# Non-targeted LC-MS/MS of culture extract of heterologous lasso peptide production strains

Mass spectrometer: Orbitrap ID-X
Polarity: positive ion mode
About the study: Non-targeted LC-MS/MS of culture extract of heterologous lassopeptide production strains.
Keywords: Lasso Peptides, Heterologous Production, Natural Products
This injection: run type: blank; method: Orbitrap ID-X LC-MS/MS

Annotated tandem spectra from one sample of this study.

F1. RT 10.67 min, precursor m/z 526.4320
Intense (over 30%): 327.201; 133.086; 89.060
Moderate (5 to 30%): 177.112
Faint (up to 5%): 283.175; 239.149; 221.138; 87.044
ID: Likely formula C27H56O8 ([M+NH4]+, ion C27H60NO8+). Class: Organooxygen compounds. Confidence 0.99.
Candidates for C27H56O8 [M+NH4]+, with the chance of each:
  CCCCCCCCCCCCCOCCOCCOCCOCCOCCOCCOCCO: 19%
  CCCCCCCCCCCC(C)OCCOCCOCCOCCOCCOCCOCCO (in silico): 10%
  not listed: 71%
Annotated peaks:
  239.149 C10H23O6+
  283.175 C12H27O7+
  327.201 C14H31O8+ (C13H29N lost)

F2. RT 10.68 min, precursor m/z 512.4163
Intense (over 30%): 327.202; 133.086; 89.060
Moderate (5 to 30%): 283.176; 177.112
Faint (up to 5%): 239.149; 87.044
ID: Likely formula C26H54O8 ([M+NH4]+, ion C26H58NO8+). Class: Organooxygen compounds. Confidence 0.96.
Candidates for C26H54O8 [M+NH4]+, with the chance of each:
  Dodecylheptaglycol, CCCCCCCCCCCCOCCOCCOCCOCCOCCOCCOCCO: 30%
  CCCCCCCCCCC(C)OCCOCCOCCOCCOCCOCCOCCO (in silico): 5%
  not listed: 65%
Annotated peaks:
  87.044 C4H7O2+
  89.060 C4H9O2+
  239.149 C10H23O6+
  283.176 C12H27O7+
  327.202 C14H31O8+ (C12H27N lost)

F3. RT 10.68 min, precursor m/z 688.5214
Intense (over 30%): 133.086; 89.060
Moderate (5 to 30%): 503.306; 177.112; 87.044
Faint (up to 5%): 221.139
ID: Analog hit: Polidocanol | CCCCCCCCCCCCOCCOCCOCCOCCOCCOCCOCCOCCOCCO | [M+NH4]+ | delta +88.0524 | +C4H8O2. So [M+NH4]+ of C34H70O12. The formula is firmer than the structure.
Annotated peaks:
  87.044 C4H7O2+
  89.060 C4H9O2+
  221.139 C10H21O5+
  503.306 C22H47O12+ (C12H27N lost)

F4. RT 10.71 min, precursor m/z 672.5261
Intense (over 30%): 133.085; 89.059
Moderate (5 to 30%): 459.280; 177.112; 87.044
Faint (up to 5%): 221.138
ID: Likely formula C34H70O11 ([M+NH4]+, ion C34H74NO11+). Class: Organooxygen compounds. Confidence 0.93.
Candidates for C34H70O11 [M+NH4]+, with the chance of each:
  CCCCCCCCCCCCCCOCCOCCOCCOCCOCCOCCOCCOCCOCCOCCO: 28%
  CCCCCCCCCCCCC(C)OCCOCCOCCOCCOCCOCCOCCOCCOCCOCCO (in silico): 5%
  not listed: 67%
Annotated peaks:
  87.044 C4H7O2+
  89.059 C4H9O2+
  221.138 C10H21O5+
  459.280 C20H43O11+

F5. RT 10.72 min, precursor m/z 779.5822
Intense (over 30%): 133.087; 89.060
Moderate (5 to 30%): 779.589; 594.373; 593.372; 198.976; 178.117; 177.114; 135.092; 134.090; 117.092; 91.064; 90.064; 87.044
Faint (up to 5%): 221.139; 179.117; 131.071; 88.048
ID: Unknown.

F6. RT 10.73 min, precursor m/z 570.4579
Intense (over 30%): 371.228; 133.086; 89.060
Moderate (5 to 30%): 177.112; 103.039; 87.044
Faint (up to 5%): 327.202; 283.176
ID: Likely formula C29H60O9 ([M+NH4]+, ion C29H64NO9+). Class: Organooxygen compounds. Confidence 0.95.
Candidates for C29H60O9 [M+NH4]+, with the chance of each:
  CCCCCCCCCCCC(C)OCCOCCOCCOCCOCCOCCOCCOCCO: 26%
  CCCCCCCCCCCCCOCCOCCOCCOCCOCCOCCOCCOCCO: 14%
  CCCCCCCCCCC(CC)OCCOCCOCCOCCOCCOCCOCCOCCO (in silico): 4%
  CCCCCCC(CCCCCC)OCCOCCOCCOCCOCCOCCOCCOCCO (in silico): 3%
  not listed: 53%
Annotated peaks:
  87.044 C4H7O2+
  89.060 C4H9O2+
  103.039 C4H7O3+
  371.228 C16H35O9+ (C13H29N lost)

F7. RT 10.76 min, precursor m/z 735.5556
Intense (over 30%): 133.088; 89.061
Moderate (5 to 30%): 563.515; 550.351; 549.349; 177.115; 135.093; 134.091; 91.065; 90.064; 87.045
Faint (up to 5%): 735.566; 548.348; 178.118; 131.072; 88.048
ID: No confident match or formula.

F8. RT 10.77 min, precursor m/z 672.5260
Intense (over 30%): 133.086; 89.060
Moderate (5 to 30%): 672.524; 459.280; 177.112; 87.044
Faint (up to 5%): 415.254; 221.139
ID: Likely formula C34H70O11 ([M+NH4]+, ion C34H74NO11+). Confidence 0.93.
Candidates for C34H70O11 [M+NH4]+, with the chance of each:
  CCCCCCCCCCCCCCOCCOCCOCCOCCOCCOCCOCCOCCOCCOCCO: 28%
  CCCCCCCCCCCCC(C)OCCOCCOCCOCCOCCOCCOCCOCCOCCOCCO (in silico): 5%
  not listed: 67%
Annotated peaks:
  87.044 C4H7O2+
  89.060 C4H9O2+
  459.280 C20H43O11+
  672.524 precursor

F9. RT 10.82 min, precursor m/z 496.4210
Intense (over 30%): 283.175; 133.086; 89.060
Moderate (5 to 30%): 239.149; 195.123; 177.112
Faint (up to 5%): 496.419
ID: Likely formula C26H54O7 ([M+NH4]+, ion C26H58NO7+). Class: Organooxygen compounds. Confidence 0.92.
Candidates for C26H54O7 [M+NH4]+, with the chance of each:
  3,6,9,12,15,18-Hexaoxadotriacontan-1-ol, CCCCCCCCCCCCCCOCCOCCOCCOCCOCCOCCO: 30%
  CCCCCCCCCCCCC(C)OCCOCCOCCOCCOCCOCCO (in silico): 7%
  not listed: 63%
Annotated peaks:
  195.123 C8H19O5+
  239.149 C10H23O6+
  283.175 C12H27O7+
  496.419 precursor

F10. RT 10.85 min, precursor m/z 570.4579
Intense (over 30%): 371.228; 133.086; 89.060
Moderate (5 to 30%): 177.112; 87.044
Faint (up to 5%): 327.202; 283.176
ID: Likely formula C29H60O9 ([M+NH4]+, ion C29H64NO9+). Class: Organooxygen compounds. Confidence 0.96.
Candidates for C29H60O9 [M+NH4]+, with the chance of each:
  CCCCCCCCCCCC(C)OCCOCCOCCOCCOCCOCCOCCOCCO: 26%
  CCCCCCCCCCCCCOCCOCCOCCOCCOCCOCCOCCOCCO: 14%
  CCCCCCCCCCC(CC)OCCOCCOCCOCCOCCOCCOCCOCCO (in silico): 4%
  CCCCCCC(CCCCCC)OCCOCCOCCOCCOCCOCCOCCOCCO (in silico): 3%
  not listed: 53%
Annotated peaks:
  87.044 C4H7O2+
  89.060 C4H9O2+
  283.176 C12H27O7+
  371.228 C16H35O9+ (C13H29N lost)

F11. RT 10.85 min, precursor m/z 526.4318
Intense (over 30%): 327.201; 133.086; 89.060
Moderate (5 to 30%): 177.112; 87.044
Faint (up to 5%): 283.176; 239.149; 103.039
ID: Likely formula C27H56O8 ([M+NH4]+, ion C27H60NO8+). Class: Organooxygen compounds. Confidence 0.99.
Candidates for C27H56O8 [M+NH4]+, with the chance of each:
  CCCCCCCCCCCCCOCCOCCOCCOCCOCCOCCOCCO: 19%
  CCCCCCCCCCCC(C)OCCOCCOCCOCCOCCOCCOCCO (in silico): 10%
  not listed: 71%
Annotated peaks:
  87.044 C4H7O2+
  239.149 C10H23O6+
  283.176 C12H27O7+
  327.201 C14H31O8+ (C13H29N lost)

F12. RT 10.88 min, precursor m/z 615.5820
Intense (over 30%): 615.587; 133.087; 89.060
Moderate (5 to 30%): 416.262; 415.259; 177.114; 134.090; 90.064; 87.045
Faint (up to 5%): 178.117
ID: Not annotated.

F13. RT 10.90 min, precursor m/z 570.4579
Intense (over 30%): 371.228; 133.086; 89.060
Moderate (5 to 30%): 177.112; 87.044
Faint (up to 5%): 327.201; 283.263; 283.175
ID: Likely formula C29H60O9 ([M+NH4]+, ion C29H64NO9+). Class: Organooxygen compounds. Confidence 0.96.
Candidates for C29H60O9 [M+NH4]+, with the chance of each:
  CCCCCCCCCCCC(C)OCCOCCOCCOCCOCCOCCOCCOCCO: 26%
  CCCCCCCCCCCCCOCCOCCOCCOCCOCCOCCOCCOCCO: 14%
  CCCCCCCCCCC(CC)OCCOCCOCCOCCOCCOCCOCCOCCO (in silico): 4%
  CCCCCCC(CCCCCC)OCCOCCOCCOCCOCCOCCOCCOCCO (in silico): 3%
  not listed: 53%
Annotated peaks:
  87.044 C4H7O2+
  89.060 C4H9O2+
  283.175 C12H27O7+
  283.263 C18H35O2+
  371.228 C16H35O9+ (C13H29N lost)

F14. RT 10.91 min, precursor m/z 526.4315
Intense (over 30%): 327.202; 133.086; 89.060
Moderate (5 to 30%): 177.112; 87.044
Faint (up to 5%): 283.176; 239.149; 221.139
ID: Likely formula C27H56O8 ([M+NH4]+, ion C27H60NO8+). Class: Organooxygen compounds. Confidence 0.99.
Candidates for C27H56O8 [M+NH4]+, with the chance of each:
  CCCCCCCCCCCCCOCCOCCOCCOCCOCCOCCOCCO: 19%
  CCCCCCCCCCCC(C)OCCOCCOCCOCCOCCOCCOCCO (in silico): 10%
  not listed: 71%
Annotated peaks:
  87.044 C4H7O2+
  239.149 C10H23O6+
  283.176 C12H27O7+
  327.202 C14H31O8+ (C13H29N lost)

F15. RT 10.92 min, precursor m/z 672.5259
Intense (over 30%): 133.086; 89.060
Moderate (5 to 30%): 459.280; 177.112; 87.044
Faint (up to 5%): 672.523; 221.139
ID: Likely formula C34H70O11 ([M+NH4]+, ion C34H74NO11+). Confidence 0.93.
Candidates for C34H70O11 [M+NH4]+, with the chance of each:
  CCCCCCCCCCCCCCOCCOCCOCCOCCOCCOCCOCCOCCOCCOCCO: 28%
  CCCCCCCCCCCCC(C)OCCOCCOCCOCCOCCOCCOCCOCCOCCOCCO (in silico): 5%
  not listed: 67%
Annotated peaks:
  87.044 C4H7O2+
  89.060 C4H9O2+
  459.280 C20H43O11+
  672.523 precursor

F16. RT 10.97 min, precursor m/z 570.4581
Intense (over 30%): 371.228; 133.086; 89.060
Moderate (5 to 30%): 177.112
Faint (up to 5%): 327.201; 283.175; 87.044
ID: Likely formula C29H60O9 ([M+NH4]+, ion C29H64NO9+). Class: Organooxygen compounds. Confidence 0.96.
Candidates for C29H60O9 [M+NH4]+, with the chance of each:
  CCCCCCCCCCCC(C)OCCOCCOCCOCCOCCOCCOCCOCCO: 26%
  CCCCCCCCCCCCCOCCOCCOCCOCCOCCOCCOCCOCCO: 14%
  CCCCCCCCCCC(CC)OCCOCCOCCOCCOCCOCCOCCOCCO (in silico): 4%
  CCCCCCC(CCCCCC)OCCOCCOCCOCCOCCOCCOCCOCCO (in silico): 3%
  not listed: 53%
Annotated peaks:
  87.044 C4H7O2+
  89.060 C4H9O2+
  283.175 C12H27O7+
  371.228 C16H35O9+ (C13H29N lost)

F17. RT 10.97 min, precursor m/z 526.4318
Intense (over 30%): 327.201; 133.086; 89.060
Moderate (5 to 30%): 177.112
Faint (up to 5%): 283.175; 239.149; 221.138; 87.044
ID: Likely formula C27H56O8 ([M+NH4]+, ion C27H60NO8+). Class: Organooxygen compounds. Confidence 0.99.
Candidates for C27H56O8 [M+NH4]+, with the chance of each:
  CCCCCCCCCCCCCOCCOCCOCCOCCOCCOCCOCCO: 19%
  CCCCCCCCCCCC(C)OCCOCCOCCOCCOCCOCCOCCO (in silico): 10%
  not listed: 71%
Annotated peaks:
  239.149 C10H23O6+
  283.175 C12H27O7+
  327.201 C14H31O8+ (C13H29N lost)

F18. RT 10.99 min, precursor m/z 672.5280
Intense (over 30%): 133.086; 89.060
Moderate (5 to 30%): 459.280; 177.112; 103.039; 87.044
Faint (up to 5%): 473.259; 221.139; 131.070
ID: Likely formula C34H70O11 ([M+NH4]+, ion C34H74NO11+). Class: Organooxygen compounds. Confidence 0.93.
Candidates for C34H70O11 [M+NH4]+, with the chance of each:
  CCCCCCCCCCCCCCOCCOCCOCCOCCOCCOCCOCCOCCOCCOCCO: 28%
  CCCCCCCCCCCCC(C)OCCOCCOCCOCCOCCOCCOCCOCCOCCOCCO (in silico): 5%
  not listed: 67%
Annotated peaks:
  87.044 C4H7O2+
  89.060 C4H9O2+
  103.039 C4H7O3+
  131.070 C6H11O3+
  459.280 C20H43O11+

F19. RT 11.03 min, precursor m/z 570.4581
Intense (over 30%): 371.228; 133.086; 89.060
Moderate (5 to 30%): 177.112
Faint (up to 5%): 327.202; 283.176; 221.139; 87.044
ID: Likely formula C29H60O9 ([M+NH4]+, ion C29H64NO9+). Confidence 0.96.
Candidates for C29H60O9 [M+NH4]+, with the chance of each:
  CCCCCCCCCCCC(C)OCCOCCOCCOCCOCCOCCOCCOCCO: 26%
  CCCCCCCCCCCCCOCCOCCOCCOCCOCCOCCOCCOCCO: 14%
  CCCCCCCCCCC(CC)OCCOCCOCCOCCOCCOCCOCCOCCO (in silico): 4%
  CCCCCCC(CCCCCC)OCCOCCOCCOCCOCCOCCOCCOCCO (in silico): 3%
  not listed: 53%
Annotated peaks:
  87.044 C4H7O2+
  89.060 C4H9O2+
  371.228 C16H35O9+ (C13H29N lost)

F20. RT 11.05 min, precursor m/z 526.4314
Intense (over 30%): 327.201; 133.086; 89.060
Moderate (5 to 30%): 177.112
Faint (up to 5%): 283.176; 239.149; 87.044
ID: Likely formula C27H56O8 ([M+NH4]+, ion C27H60NO8+). Confidence 0.99.
Candidates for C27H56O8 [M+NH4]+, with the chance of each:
  CCCCCCCCCCCCCOCCOCCOCCOCCOCCOCCOCCO: 19%
  CCCCCCCCCCCC(C)OCCOCCOCCOCCOCCOCCOCCO (in silico): 10%
  not listed: 71%
Annotated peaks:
  239.149 C10H23O6+
  283.176 C12H27O7+
  327.201 C14H31O8+ (C13H29N lost)

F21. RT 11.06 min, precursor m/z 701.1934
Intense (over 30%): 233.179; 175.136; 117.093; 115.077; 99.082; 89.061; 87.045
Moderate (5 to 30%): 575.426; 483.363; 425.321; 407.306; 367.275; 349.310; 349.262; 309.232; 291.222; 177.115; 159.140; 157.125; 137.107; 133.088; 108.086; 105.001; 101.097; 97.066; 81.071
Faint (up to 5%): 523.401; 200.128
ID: Not annotated.

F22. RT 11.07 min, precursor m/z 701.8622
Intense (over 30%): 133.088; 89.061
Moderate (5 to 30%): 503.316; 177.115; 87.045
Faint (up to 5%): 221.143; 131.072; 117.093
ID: Unassigned.
